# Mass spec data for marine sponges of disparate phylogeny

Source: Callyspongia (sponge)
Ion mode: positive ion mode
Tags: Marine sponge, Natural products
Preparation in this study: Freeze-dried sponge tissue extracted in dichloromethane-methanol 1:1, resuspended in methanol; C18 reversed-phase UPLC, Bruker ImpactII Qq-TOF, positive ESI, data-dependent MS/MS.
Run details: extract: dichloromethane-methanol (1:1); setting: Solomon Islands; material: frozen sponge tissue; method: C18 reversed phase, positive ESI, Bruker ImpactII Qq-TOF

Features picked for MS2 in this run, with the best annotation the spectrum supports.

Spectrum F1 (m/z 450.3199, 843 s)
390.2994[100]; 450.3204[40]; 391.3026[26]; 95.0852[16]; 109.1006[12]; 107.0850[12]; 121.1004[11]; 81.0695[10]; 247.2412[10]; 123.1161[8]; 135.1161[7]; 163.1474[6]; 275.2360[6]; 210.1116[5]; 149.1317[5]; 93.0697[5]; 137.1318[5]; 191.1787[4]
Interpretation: The ion is C26H44NO5+. Confidence 0.99.
Peaks: 450.3204 = C26H44NO5+ (precursor) | 390.2994 = C24H40NO3+ (loss of C2H4O2) | 275.2360 = C19H31O+ | 247.2412 = C18H31+ | 210.1116 = C11H16NO3+ | 191.1787 = C14H23+ | 163.1474 = C12H19+ | 149.1317 = C11H17+ | 137.1318 = C10H17+ | 135.1161 = C10H15+ | 123.1161 = C9H15+ | 121.1004 = C9H13+ | 109.1006 = C8H13+ | 107.0850 = C8H11+ | 95.0852 = C7H11+ | 93.0697 = C7H9+ | 81.0695 = C6H9+

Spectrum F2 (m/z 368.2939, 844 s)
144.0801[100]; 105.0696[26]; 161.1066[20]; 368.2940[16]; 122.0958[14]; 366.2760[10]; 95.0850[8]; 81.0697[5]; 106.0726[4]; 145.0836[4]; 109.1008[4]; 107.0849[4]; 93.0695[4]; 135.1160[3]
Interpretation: The ion is C25H38NO+. Confidence 0.98.
Peaks: 368.2940 = C25H38NO+ (precursor) | 144.0801 = C10H10N+ | 122.0958 = C8H12N+ | 105.0696 = C8H9+ | 95.0850 = C7H11+ | 81.0697 = C6H9+

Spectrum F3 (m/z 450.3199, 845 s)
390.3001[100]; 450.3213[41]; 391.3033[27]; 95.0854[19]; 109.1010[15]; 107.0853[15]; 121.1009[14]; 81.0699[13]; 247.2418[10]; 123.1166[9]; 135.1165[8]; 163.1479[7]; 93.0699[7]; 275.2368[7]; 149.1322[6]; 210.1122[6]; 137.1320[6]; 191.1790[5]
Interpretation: The ion is C26H44NO5+. Confidence 0.99.
Peaks: 450.3213 = C26H44NO5+ (precursor) | 390.3001 = C24H40NO3+ (loss of C2H4O2) | 275.2368 = C19H31O+ | 247.2418 = C18H31+ | 210.1122 = C11H16NO3+ | 191.1790 = C14H23+ | 163.1479 = C12H19+ | 149.1322 = C11H17+ | 137.1320 = C10H17+ | 135.1165 = C10H15+ | 123.1166 = C9H15+ | 121.1009 = C9H13+ | 109.1010 = C8H13+ | 107.0853 = C8H11+ | 95.0854 = C7H11+ | 93.0699 = C7H9+ | 81.0699 = C6H9+

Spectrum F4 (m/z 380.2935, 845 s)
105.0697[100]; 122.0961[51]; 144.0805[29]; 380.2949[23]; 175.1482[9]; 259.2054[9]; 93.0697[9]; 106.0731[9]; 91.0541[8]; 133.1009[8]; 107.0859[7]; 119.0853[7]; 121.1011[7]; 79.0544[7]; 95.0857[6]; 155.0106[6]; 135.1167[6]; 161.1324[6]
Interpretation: Tentative: FA 18:4 amide of phenethylamine (C26H37NO, [M+H]+). (N-acyl amide).
Peaks: 380.2949 = C26H38NO+ (precursor) | 259.2054 = C18H27O+ | 175.1482 = C13H19+ | 161.1324 = C12H17+ | 135.1167 = C10H15+ | 133.1009 = C10H13+ | 122.0961 = C8H12N+ | 121.1011 = C9H13+ | 119.0853 = C9H11+ | 107.0859 = C8H11+ | 105.0697 = C8H9+ | 95.0857 = C7H11+ | 93.0697 = C7H9+ | 91.0541 = C7H7+ | 79.0544 = C6H7+

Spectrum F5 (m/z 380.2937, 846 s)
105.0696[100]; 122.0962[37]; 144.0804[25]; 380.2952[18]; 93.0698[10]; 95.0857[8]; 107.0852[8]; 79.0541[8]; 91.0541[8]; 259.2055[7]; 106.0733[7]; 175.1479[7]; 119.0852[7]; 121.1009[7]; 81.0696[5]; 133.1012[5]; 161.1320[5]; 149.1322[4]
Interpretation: Level 3: C26H37NO | [M+H]+ | FA 18:4 amide of phenethylamine or isomer. Class: N-acyl amide.
Peaks: 380.2952 = C26H38NO+ (precursor) | 259.2055 = C18H27O+ | 175.1479 = C13H19+ | 161.1320 = C12H17+ | 149.1322 = C11H17+ | 133.1012 = C10H13+ | 122.0962 = C8H12N+ | 121.1009 = C9H13+ | 119.0852 = C9H11+ | 107.0852 = C8H11+ | 105.0696 = C8H9+ | 95.0857 = C7H11+ | 93.0698 = C7H9+ | 91.0541 = C7H7+ | 81.0696 = C6H9+ | 79.0541 = C6H7+

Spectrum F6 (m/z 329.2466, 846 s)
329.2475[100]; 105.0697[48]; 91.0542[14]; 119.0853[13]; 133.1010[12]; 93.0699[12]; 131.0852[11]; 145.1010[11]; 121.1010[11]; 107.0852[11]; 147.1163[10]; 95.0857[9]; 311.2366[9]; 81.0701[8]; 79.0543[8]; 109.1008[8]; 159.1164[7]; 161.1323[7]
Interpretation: The ion is C22H33O2+. Likely class: Fatty Acyls. Confidence 1.00.
Peaks: 329.2475 = C22H33O2+ (precursor) | 311.2366 = C22H31O+ (loss of H2O) | 161.1323 = C12H17+ | 159.1164 = C12H15+ | 147.1163 = C11H15+ | 145.1010 = C11H13+ | 133.1010 = C10H13+ | 131.0852 = C10H11+ | 121.1010 = C9H13+ | 119.0853 = C9H11+ | 109.1008 = C8H13+ | 107.0852 = C8H11+ | 105.0697 = C8H9+ | 95.0857 = C7H11+ | 93.0699 = C7H9+ | 91.0542 = C7H7+ | 81.0701 = C6H9+ | 79.0543 = C6H7+

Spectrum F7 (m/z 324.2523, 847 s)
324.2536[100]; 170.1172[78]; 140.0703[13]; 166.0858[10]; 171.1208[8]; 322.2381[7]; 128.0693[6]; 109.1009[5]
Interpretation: The ion is C19H34NO3+. Confidence 0.96.
Peaks: 324.2536 = C19H34NO3+ (precursor) | 170.1172 = C9H16NO2+ | 166.0858 = C9H12NO2+ | 140.0703 = C7H10NO2+ | 128.0693 = C6H10NO2+ | 109.1009 = C8H13+

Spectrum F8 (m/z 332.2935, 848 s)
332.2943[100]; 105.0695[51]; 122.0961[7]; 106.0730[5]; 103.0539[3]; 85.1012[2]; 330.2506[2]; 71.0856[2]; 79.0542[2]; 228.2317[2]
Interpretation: Ion C22H38NO+, likely [M+H]+ of C22H37NO; structure open. Likely class: Fatty Acyls. Confidence 0.96.
Peaks: 332.2943 = C22H38NO+ (precursor) | 122.0961 = C8H12N+ | 105.0695 = C8H9+ | 103.0539 = C8H7+ | 85.1012 = C6H13+ | 71.0856 = C5H11+
Candidates for C22H37NO [M+H]+, with the chance of each: phenylethylamide 331, CCCCCCCCCCCCCC(=O)NCCc1ccccc1: 0.30 | other: 0.70

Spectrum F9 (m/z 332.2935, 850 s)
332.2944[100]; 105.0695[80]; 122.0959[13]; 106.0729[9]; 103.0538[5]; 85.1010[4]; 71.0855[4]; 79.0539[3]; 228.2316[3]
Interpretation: Ion C22H38NO+, likely [M+H]+ of C22H37NO; structure open. Likely class: Fatty Acyls. Confidence 0.96.
Peaks: 332.2944 = C22H38NO+ (precursor) | 122.0959 = C8H12N+ | 105.0695 = C8H9+ | 103.0538 = C8H7+ | 85.1010 = C6H13+ | 71.0855 = C5H11+
Candidates for C22H37NO [M+H]+, with the chance of each: phenylethylamide 331, CCCCCCCCCCCCCC(=O)NCCc1ccccc1: 0.30 | other: 0.70

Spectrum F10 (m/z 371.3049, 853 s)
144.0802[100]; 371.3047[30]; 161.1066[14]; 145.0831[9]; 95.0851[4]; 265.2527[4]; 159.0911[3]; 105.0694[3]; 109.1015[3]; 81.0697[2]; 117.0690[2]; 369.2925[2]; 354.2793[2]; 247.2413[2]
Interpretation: [M+H]+, C24H38N2O, CCCCCCCCCCCCCC(=O)NCCc1c[nH]c2ccccc12, tryptamine-C14:0 [level 2] Chain isomers are possible.
Peaks: 371.3047 = C24H39N2O+ (precursor) | 354.2793 = C24H36NO+ (loss of NH3) | 161.1066 = C10H13N2+ | 144.0802 = C10H10N+ | 117.0690 = C9H9+

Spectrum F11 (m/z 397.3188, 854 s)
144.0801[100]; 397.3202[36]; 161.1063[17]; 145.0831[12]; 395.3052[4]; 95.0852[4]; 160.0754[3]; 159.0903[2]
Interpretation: Ion C26H41N2O+, likely [M+H]+ of C26H40N2O; structure open. Likely class: Indoles and derivatives. Confidence 0.93.
Peaks: 397.3202 = C26H41N2O+ (precursor) | 161.1063 = C10H13N2+ | 144.0801 = C10H10N+

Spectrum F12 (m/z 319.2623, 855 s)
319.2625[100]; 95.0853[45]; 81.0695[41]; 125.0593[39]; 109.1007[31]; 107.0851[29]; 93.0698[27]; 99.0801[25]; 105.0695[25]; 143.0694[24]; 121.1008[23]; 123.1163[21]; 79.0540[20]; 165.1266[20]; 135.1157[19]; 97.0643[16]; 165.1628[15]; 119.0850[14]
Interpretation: The ion is C21H35O2+. Confidence 1.00.
Peaks: 319.2625 = C21H35O2+ (precursor) | 165.1628 = C12H21+ | 165.1266 = C11H17O+ | 135.1157 = C10H15+ | 125.0593 = C7H9O2+ | 123.1163 = C9H15+ | 121.1008 = C9H13+ | 119.0850 = C9H11+ | 109.1007 = C8H13+ | 107.0851 = C8H11+ | 105.0695 = C8H9+ | 99.0801 = C6H11O+ | 97.0643 = C6H9O+ | 95.0853 = C7H11+ | 93.0698 = C7H9+ | 81.0695 = C6H9+ | 79.0540 = C6H7+
Candidates for C21H34O2 [M+H]+, with the chance of each: 3alpha-hydroxy-5alpha-pregnan-20-one, CC(=O)C1CCC2C3CCC4CC(O)CCC4(C)C3CCC12C: 0.16 | other: 0.84

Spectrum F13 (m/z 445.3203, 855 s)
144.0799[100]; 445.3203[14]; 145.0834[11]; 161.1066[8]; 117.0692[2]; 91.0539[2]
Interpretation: Ion C30H41N2O+, likely [M+H]+ of C30H40N2O; structure open. Likely class: Indoles and derivatives. Confidence 0.96.
Peaks: 445.3203 = C30H41N2O+ (precursor) | 161.1066 = C10H13N2+ | 144.0799 = C10H10N+

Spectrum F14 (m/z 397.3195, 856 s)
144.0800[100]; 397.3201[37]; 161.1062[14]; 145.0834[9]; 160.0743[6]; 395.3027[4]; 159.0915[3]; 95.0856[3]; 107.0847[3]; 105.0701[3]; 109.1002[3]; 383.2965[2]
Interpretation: Ion C26H41N2O+, likely [M+H]+ of C26H40N2O; structure open. Likely class: Indoles and derivatives. Confidence 0.92.
Peaks: 397.3201 = C26H41N2O+ (precursor) | 161.1062 = C10H13N2+ | 160.0743 = C10H10NO+ | 144.0800 = C10H10N+

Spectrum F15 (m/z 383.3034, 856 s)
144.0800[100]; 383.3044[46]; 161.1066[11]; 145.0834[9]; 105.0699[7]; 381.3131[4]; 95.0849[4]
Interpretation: Ion C25H39N2O+, likely [M+H]+ of C25H38N2O; structure open. Likely class: Indoles and derivatives. Confidence 0.96.
Peaks: 383.3044 = C25H39N2O+ (precursor) | 161.1066 = C10H13N2+ | 144.0800 = C10H10N+ | 105.0699 = C8H9+ | 95.0849 = C7H11+

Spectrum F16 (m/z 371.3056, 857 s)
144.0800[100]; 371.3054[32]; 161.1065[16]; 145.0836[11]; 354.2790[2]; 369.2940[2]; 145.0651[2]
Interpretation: tryptamine-C14:0, C24H38N2O, [M+H]+, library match (level 2). SMILES CCCCCCCCCCCCCC(=O)NCCc1c[nH]c2ccccc12 Branching and double-bond position are not determined by this spectrum.
Peaks: 371.3054 = C24H39N2O+ (precursor) | 354.2790 = C24H36NO+ (loss of NH3) | 161.1065 = C10H13N2+ | 144.0800 = C10H10N+

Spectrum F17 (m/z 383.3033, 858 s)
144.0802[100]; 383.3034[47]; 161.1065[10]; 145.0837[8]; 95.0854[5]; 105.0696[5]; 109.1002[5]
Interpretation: Ion C25H39N2O+, likely [M+H]+ of C25H38N2O; structure open. Likely class: Indoles and derivatives. Confidence 0.96.
Peaks: 383.3034 = C25H39N2O+ (precursor) | 161.1065 = C10H13N2+ | 144.0802 = C10H10N+ | 109.1002 = C8H13+ | 105.0696 = C8H9+ | 95.0854 = C7H11+

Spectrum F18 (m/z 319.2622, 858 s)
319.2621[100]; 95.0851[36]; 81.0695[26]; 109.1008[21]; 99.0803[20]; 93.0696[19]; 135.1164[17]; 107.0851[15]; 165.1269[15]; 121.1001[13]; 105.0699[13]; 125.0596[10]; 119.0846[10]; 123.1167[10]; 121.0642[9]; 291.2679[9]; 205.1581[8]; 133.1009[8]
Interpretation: The ion is C21H35O2+. Confidence 0.99.
Peaks: 319.2621 = C21H35O2+ (precursor) | 291.2679 = C20H35O+ (loss of CO) | 205.1581 = C14H21O+ | 165.1269 = C11H17O+ | 135.1164 = C10H15+ | 133.1009 = C10H13+ | 125.0596 = C7H9O2+ | 123.1167 = C9H15+ | 121.1001 = C9H13+ | 121.0642 = C8H9O+ | 119.0846 = C9H11+ | 109.1008 = C8H13+ | 107.0851 = C8H11+ | 105.0699 = C8H9+ | 99.0803 = C6H11O+ | 95.0851 = C7H11+ | 93.0696 = C7H9+ | 81.0695 = C6H9+

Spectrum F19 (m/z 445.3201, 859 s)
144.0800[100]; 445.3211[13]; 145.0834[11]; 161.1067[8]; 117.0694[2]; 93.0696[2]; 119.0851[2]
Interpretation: Ion C30H41N2O+, likely [M+H]+ of C30H40N2O; structure open. Likely class: Indoles and derivatives. Confidence 0.96.
Peaks: 445.3211 = C30H41N2O+ (precursor) | 161.1067 = C10H13N2+ | 144.0800 = C10H10N+

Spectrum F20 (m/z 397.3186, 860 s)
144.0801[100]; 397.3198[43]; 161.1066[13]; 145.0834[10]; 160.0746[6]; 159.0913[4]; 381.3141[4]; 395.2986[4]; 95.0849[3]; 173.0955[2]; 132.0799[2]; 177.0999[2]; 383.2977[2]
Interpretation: Ion C26H41N2O+, likely [M+H]+ of C26H40N2O; structure open. Likely class: Indoles and derivatives. Confidence 0.91.
Peaks: 397.3198 = C26H41N2O+ (precursor) | 161.1066 = C10H13N2+ | 160.0746 = C10H10NO+ | 159.0913 = C10H11N2+ | 144.0801 = C10H10N+

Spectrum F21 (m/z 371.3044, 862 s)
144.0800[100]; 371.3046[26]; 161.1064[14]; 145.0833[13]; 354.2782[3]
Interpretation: Level 2: tryptamine-C14:0 | C24H38N2O | [M+H]+ | CCCCCCCCCCCCCC(=O)NCCc1c[nH]c2ccccc12 The spectrum does not place double bonds or branches.
Peaks: 371.3046 = C24H39N2O+ (precursor) | 354.2782 = C24H36NO+ (loss of NH3) | 161.1064 = C10H13N2+ | 144.0800 = C10H10N+

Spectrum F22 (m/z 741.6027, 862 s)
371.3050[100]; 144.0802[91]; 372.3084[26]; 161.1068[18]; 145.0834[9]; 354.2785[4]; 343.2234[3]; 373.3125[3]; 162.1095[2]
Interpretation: The ion is C48H77N4O2+. Likely class: Indoles and derivatives. Confidence 1.00.
Peaks: 371.3050 = C24H39N2O+ | 354.2785 = C24H36NO+ | 161.1068 = C10H13N2+ | 144.0802 = C10H10N+

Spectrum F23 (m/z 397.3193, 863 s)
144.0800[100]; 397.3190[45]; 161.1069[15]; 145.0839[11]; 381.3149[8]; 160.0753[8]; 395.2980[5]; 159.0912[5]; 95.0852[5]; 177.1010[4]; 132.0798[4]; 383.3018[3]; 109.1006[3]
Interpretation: Ion C26H41N2O+, likely [M+H]+ of C26H40N2O; structure open. Likely class: Indoles and derivatives. Confidence 0.90.
Peaks: 397.3190 = C26H41N2O+ (precursor) | 161.1069 = C10H13N2+ | 160.0753 = C10H10NO+ | 159.0912 = C10H11N2+ | 144.0800 = C10H10N+ | 95.0852 = C7H11+

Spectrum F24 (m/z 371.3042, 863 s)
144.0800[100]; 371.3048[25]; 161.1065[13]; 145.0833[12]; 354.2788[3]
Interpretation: tryptamine-C14:0, C24H38N2O, [M+H]+, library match (level 2). SMILES CCCCCCCCCCCCCC(=O)NCCc1c[nH]c2ccccc12 Chain, branch and double-bond positions are not determined.
Peaks: 371.3048 = C24H39N2O+ (precursor) | 354.2788 = C24H36NO+ (loss of NH3) | 161.1065 = C10H13N2+ | 144.0800 = C10H10N+

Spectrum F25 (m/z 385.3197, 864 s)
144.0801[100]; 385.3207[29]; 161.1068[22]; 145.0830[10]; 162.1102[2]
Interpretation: Ion C25H41N2O+, likely [M+H]+ of C25H40N2O; structure open. Likely class: Indoles and derivatives. Confidence 0.99.
Peaks: 385.3207 = C25H41N2O+ (precursor) | 161.1068 = C10H13N2+ | 144.0801 = C10H10N+
Candidates for C25H40N2O [M+H]+, with the chance of each: tryptamine-C15:0, CCCCCCCCCCCCCCC(=O)NCCc1c[nH]c2ccccc12: 0.30 | other: 0.70

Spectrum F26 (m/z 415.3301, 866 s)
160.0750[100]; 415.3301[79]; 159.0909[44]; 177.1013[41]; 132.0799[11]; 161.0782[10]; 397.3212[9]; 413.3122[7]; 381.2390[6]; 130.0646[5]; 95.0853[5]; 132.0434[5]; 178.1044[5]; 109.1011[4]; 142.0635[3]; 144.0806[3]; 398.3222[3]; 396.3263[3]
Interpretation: C16 0 N-Acyl Serotonin, CCCCCCCCCCCCCCCC(=O)NCCc1c[nH]c2ccc(O)cc12 or a close isomer (C26H42N2O2, [M+H]+). Likely class: Indoles and derivatives. Confidence 0.92.
Peaks: 415.3301 = C26H43N2O2+ (precursor) | 397.3212 = C26H41N2O+ (loss of H2O) | 177.1013 = C10H13N2O+ | 160.0750 = C10H10NO+ | 159.0909 = C10H11N2+ | 132.0799 = C9H10N+ | 132.0434 = C8H6NO+ | 130.0646 = C9H8N+ | 109.1011 = C8H13+ | 95.0853 = C7H11+
Candidates for C26H42N2O2 [M+H]+, with the chance of each: C16 0 N-Acyl Serotonin, CCCCCCCCCCCCCCCC(=O)NCCc1c[nH]c2ccc(O)cc12: 0.39 | N-[2-(1-hydroxyindol-3-yl)ethyl]hexadecanamide, CCCCCCCCCCCCCCCC(=O)NCCc1cn(O)c2ccccc12: 0.06 | other: 0.55

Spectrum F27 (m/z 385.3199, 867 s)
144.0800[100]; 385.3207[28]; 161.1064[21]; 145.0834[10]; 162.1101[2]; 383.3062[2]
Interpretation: Ion C25H41N2O+, likely [M+H]+ of C25H40N2O; structure open. Likely class: Indoles and derivatives. Confidence 0.99.
Peaks: 385.3207 = C25H41N2O+ (precursor) | 161.1064 = C10H13N2+ | 144.0800 = C10H10N+
Candidates for C25H40N2O [M+H]+, with the chance of each: tryptamine-C15:0, CCCCCCCCCCCCCCC(=O)NCCc1c[nH]c2ccccc12: 0.30 | other: 0.70

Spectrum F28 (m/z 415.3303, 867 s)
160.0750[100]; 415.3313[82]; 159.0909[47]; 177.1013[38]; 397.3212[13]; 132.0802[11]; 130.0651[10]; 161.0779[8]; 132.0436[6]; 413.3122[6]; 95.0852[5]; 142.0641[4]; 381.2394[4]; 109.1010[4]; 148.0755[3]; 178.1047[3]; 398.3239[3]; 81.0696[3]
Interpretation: C16 0 N-Acyl Serotonin, CCCCCCCCCCCCCCCC(=O)NCCc1c[nH]c2ccc(O)cc12 or a close isomer (C26H42N2O2, [M+H]+). Likely class: Indoles and derivatives. Confidence 0.92.
Peaks: 415.3313 = C26H43N2O2+ (precursor) | 397.3212 = C26H41N2O+ (loss of H2O) | 177.1013 = C10H13N2O+ | 160.0750 = C10H10NO+ | 159.0909 = C10H11N2+ | 142.0641 = C10H8N+ | 132.0802 = C9H10N+ | 132.0436 = C8H6NO+ | 130.0651 = C9H8N+ | 95.0852 = C7H11+
Candidates for C26H42N2O2 [M+H]+, with the chance of each: C16 0 N-Acyl Serotonin, CCCCCCCCCCCCCCCC(=O)NCCc1c[nH]c2ccc(O)cc12: 0.39 | N-[2-(1-hydroxyindol-3-yl)ethyl]hexadecanamide, CCCCCCCCCCCCCCCC(=O)NCCc1cn(O)c2ccccc12: 0.06 | other: 0.55

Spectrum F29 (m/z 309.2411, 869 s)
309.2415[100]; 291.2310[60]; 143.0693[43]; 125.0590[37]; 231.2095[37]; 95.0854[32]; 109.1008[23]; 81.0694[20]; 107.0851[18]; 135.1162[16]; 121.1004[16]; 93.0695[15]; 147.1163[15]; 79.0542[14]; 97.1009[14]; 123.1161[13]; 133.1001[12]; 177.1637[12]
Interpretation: The ion is C19H33O3+. Confidence 0.99.
Peaks: 309.2415 = C19H33O3+ (precursor) | 291.2310 = C19H31O2+ (loss of H2O) | 231.2095 = C17H27+ (loss of C2H6O3) | 177.1637 = C13H21+ | 147.1163 = C11H15+ | 143.0693 = C7H11O3+ | 135.1162 = C10H15+ | 133.1001 = C10H13+ | 125.0590 = C7H9O2+ | 123.1161 = C9H15+ | 121.1004 = C9H13+ | 109.1008 = C8H13+ | 107.0851 = C8H11+ | 97.1009 = C7H13+ | 95.0854 = C7H11+ | 93.0695 = C7H9+ | 81.0694 = C6H9+ | 79.0542 = C6H7+
